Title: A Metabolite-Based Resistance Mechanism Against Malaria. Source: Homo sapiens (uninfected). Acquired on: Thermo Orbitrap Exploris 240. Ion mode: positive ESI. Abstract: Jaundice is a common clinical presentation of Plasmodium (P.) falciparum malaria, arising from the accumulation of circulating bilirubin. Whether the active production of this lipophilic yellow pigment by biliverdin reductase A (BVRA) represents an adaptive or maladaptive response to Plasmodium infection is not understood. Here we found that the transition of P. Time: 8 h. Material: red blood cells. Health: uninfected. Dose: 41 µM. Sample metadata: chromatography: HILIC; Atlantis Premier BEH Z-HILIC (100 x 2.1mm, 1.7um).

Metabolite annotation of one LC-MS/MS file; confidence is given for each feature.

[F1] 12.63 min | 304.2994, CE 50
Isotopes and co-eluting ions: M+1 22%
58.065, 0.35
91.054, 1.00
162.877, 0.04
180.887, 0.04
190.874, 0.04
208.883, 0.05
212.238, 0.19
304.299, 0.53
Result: Benzododecinium, CCCCCCCCCCCC[N+](C)(C)Cc1ccccc1 or a close isomer (C21H38N, [M]+).
Annotated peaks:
304.299 C21H38N+ precursor
212.238 C14H30N+ (loss of C7H8)
91.054 C7H7+
58.065 C3H8N+
Possible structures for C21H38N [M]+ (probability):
Benzododecinium, CCCCCCCCCCCC[N+](C)(C)Cc1ccccc1: 0.96
other: 0.04

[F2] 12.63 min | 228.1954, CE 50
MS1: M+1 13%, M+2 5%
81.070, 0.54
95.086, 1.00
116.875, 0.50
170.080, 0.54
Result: The ion is C13H26NO2+.
Annotated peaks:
95.086 C7H11+
81.070 C6H9+

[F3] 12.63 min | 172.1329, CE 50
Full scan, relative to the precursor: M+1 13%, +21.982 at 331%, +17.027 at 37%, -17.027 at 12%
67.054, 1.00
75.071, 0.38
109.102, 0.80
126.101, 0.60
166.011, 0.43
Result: The ion is C9H18NO2+.
Annotated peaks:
109.102 C8H13+ (loss of CH5NO2)
67.054 C5H7+

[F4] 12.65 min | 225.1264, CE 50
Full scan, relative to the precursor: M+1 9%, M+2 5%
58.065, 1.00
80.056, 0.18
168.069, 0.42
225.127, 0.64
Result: The ion is C8H21N2O3S+.
Annotated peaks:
225.127 C8H21N2O3S+ precursor
168.069 C5H14NO3S+ (loss of C3H7N)
58.065 C3H8N+
Possible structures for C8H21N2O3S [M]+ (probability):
3-aminopropyl-dimethyl-(3-sulfopropyl)azanium, C[N+](C)(CCCN)CCCS(=O)(=O)O: 0.30
other: 0.70

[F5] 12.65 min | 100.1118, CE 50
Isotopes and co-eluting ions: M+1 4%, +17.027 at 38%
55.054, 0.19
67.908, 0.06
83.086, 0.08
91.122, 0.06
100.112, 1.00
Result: The ion is C6H14N+.
Annotated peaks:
100.112 C6H14N+ precursor
83.086 C6H11+ (loss of NH3)
55.054 C4H7+ (loss of C2H7N)
